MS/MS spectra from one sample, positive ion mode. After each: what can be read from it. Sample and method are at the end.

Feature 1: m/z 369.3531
133.101 224 C10H13+
135.117 433 C10H15+
147.117 646 C11H15+
149.132 316 C11H17+
161.132 713 C12H17+
175.148 387 C13H19+
189.164 228 C14H21+
203.180 212 C15H23+
215.180 297 C16H23+
243.211 299 C18H27+
257.227 229 C19H29+
259.243 262 C19H31+
287.274 220 C21H35+
369.352 999 C27H45+ precursor
Result: Composition C27H45+; not identified further. Likely class: Steroids and steroid derivatives. Eluted at 652 s.

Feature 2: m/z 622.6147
238.247 13
238.264 25
256.266 47
282.284 17
418.332 13
427.335 45
586.571 12
586.600 48
587.560 48
587.592 57
604.603 518 C40H78NO2+
605.624 43
605.650 11
622.616 999 C40H80NO3+ precursor
Result: Ion C40H80NO3+, likely [M+H]+ of C40H79NO3; structure open. Likely class: Sphingolipids. Eluted at 491 s.

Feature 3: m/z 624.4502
141.018 18
165.090 325 C10H13O2+
429.374 14
431.388 999 C29H51O2+
607.418 168 C35H59O8+
624.449 684 C35H62NO8+ precursor
Result: Ion C35H62NO8+, likely [M+NH4]+ of C35H58O8; structure open. Likely class: Prenol lipids. Eluted at 196 s.
Chance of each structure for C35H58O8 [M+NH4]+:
  Cc1c(C)c2c(c(C)c1OC1OC(C(=O)O)C(O)C(O)C1O)CCC(C)(CCCC(C)CCCC(C)CCCC(C)C)O2 (in silico): 23%
  something else: 77%

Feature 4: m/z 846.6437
184.073 126 C5H15NO4P+
746.599 7
787.515 7
787.603 10 C48H84O6P+
788.603 121 C48H85O6P+•
843.899 5
846.638 999 C50H89NO7P+ precursor
Result: Level 3: PC O-42:7 | C50H88NO7P | [M+H]+. Eluted at 422 s.

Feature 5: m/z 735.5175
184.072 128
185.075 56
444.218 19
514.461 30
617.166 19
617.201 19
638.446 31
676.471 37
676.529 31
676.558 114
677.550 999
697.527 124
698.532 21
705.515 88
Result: Not annotated. Eluted at 308 s.

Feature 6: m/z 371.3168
55.057 32
57.073 36
59.062 101
71.087 51
83.050 50 C5H7O+
101.059 213 C5H9O2+
111.044 297 C6H7O2+
129.055 832 C6H9O3+
147.064 211 C6H11O4+
241.180 203 C14H25O3+
259.190 308 C14H27O4+
268.977 30
353.355 31
371.315 999 C22H43O4+ precursor
Result: [M+H]+, C22H42O4, CCCCC(CC)COC(=O)CCCCC(=O)OCC(CC)CCCC, Di(2-ethylhexyl) adipate [level 2]. Class: Lipids and lipid-like molecules > Fatty Acyls. Eluted at 251 s.

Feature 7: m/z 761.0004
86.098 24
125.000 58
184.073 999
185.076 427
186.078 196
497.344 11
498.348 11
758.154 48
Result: No annotation. Eluted at 375 s.

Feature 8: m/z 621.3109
215.143 40 C15H19O+
223.052 106 C11H12O3P+
241.062 19
271.206 96 C19H27O+
279.115 123
297.125 20
335.178 139
397.061 44 C17H19O7P2+
433.154 50 C19H31O7P2+
453.124 191 C21H27O7P2+
509.186 520 C25H35O7P2+
565.249 389 C29H43O7P2+
619.331 19
621.311 999 C33H51O7P2+ precursor
Result: Ion C33H51O7P2+, likely [M+H]+ of C33H50O7P2; structure open. Likely class: Benzene and substituted derivatives. Eluted at 277 s.
Chance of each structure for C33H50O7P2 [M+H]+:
  CC(C)(C)c1ccc(OP2OCC3(CO2)COP(=O)(Oc2ccc(C(C)(C)C)cc2C(C)(C)C)OC3)c(C(C)(C)C)c1: 30%
  CC(C)(C)c1ccc(OP2(=O)OCC3(CO2)COP(=O)(c2ccc(C(C)(C)C)cc2C(C)(C)C)OC3)c(C(C)(C)C)c1 (in silico): 4%
  something else: 66%

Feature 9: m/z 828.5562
146.981 5
184.074 5
623.506 9
645.487 130
769.479 141 C43H71NaO8P+
770.563 18
828.555 999 C46H80NNaO8P+ precursor
Result: Ion C46H80NNaO8P+, likely [M+Na]+ of C46H80NO8P; structure open. Likely class: Glycerophospholipids. Eluted at 355 s.

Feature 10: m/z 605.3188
213.163 9 C16H21+
215.142 18 C15H19O+
223.051 45 C11H12O3P+
241.062 13
243.172 11
271.205 50 C19H27O+
279.114 140
297.127 16 C22H17O+
335.177 105 C19H28O3P+
343.086 15
361.096 8
493.189 20
549.253 25
605.317 999 C33H51O6P2+ precursor
Result: Bis (2,4-di-tert-butylphenyl) pentaerythritol diphosphite, C33H50O6P2, [M+H]+, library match (level 2). SMILES CC(C)(C)c1ccc(OP2OCC3(CO2)COP(Oc2ccc(C(C)(C)C)cc2C(C)(C)C)OC3)c(C(C)(C)C)c1. Eluted at 443 s.

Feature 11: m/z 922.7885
287.236 64 C20H31O+
313.256 148
337.273 77 C21H37O3+
339.289 59 C21H39O3+
575.501 468 C37H67O4+
599.502 84 C39H67O4+
601.517 502 C39H69O4+
623.503 280 C41H67O4+
625.517 502 C41H69O4+
649.517 479 C43H69O4+
651.534 69 C43H71O4+
887.748 62 C59H99O5+
905.758 614 C59H101O6+
922.786 999 C59H104NO6+ precursor
Result: triacylglycerol; TG 56:7; C59H100O6; [M+NH4]+. Eluted at 608 s.

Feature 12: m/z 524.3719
60.083 10
86.097 33 C5H12N+
104.107 143 C5H14NO+
125.000 49 C2H6O4P+
163.015 5
166.063 21 C5H13NO3P+
184.073 444 C5H15NO4P+
258.111 37
341.307 76
447.289 36 C23H44O6P+
506.363 503 C26H53NO6P+
522.705 46
524.373 999 C26H55NO7P+ precursor
Result: Fragments are those of a lysophosphatidylcholine. Mass fits LPC 18:0, C26H54NO7P, as [M+H]+. Eluted at 145 s.

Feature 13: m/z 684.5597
201.165 21
213.151 14
295.244 19
313.255 68
337.275 303 C21H37O3+
339.275 25
363.293 35
387.290 237 C25H39O3+
389.297 21
624.327 31
624.344 23
649.520 186 C43H69O4+
667.526 476 C43H71O5+
684.558 999 C43H74NO5+ precursor
Result: Level 3: DG 18:2_22:5 | C43H70O5 | [M+NH4]+. Eluted at 438 s.

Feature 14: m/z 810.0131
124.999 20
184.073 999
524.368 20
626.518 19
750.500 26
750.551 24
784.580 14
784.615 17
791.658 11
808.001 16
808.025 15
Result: Unknown. Eluted at 426 s.

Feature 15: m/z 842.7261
285.228 22
521.459 54
523.473 165 C33H63O4+
543.436 37 C35H59O4+
545.456 75 C35H61O4+
569.459 135 C37H61O4+
571.476 25 C37H63O4+
573.489 23 C37H65O4+
575.504 293 C37H67O4+
577.518 73 C37H69O4+
597.490 52 C39H65O4+
603.535 43 C39H71O4+
825.700 108 C53H93O6+
842.724 999 C53H96NO6+ precursor
Result: [M+NH4]+ of TG 50:5, C53H92O6 (rule-based lipid annotation). Eluted at 592 s.

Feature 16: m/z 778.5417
184.073 136 C5H15NO4P+
281.050 10
355.072 17 C19H16O5P+
356.071 10
357.071 11
371.104 19
373.099 13
445.122 9
447.113 8
505.108 10
595.458 15
719.448 15
743.189 15
778.542 999 C44H77NO8P+ precursor
Result: [M+H]+ of PC 36:6, C44H76NO8P (rule-based lipid annotation). Eluted at 329 s.

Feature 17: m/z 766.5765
86.097 8
124.999 19 C2H6O4P+
184.073 284 C5H15NO4P+
339.290 9
480.346 20 C24H51NO6P+
526.331 45 C28H49NO6P+
625.522 106 C41H69O4+
764.132 33
766.575 999 C44H81NO7P+ precursor
Result: [M+H]+ of PC O-36:5, C44H80NO7P (rule-based lipid annotation). Eluted at 391 s.

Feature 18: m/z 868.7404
521.457 47 C33H61O4+
523.471 35 C33H63O4+
547.472 104 C35H63O4+
549.488 273 C35H65O4+
569.457 42 C37H61O4+
571.473 52 C37H63O4+
573.488 36 C37H65O4+
575.504 36 C37H67O4+
595.472 97 C39H63O4+
597.487 75 C39H65O4+
601.519 91 C39H69O4+
623.504 48 C41H67O4+
851.717 131 C55H95O6+
868.739 999 C55H98NO6+ precursor
Result: [M+NH4]+ of TG 52:6, C55H94O6 (rule-based lipid annotation). Eluted at 595 s.

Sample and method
Study organism: Homo sapiens
Clinical group: Pre-diabetic
Neuropathy: Neuropathy
Method: reversed-phase LC-MS QTOF positive mode
Project: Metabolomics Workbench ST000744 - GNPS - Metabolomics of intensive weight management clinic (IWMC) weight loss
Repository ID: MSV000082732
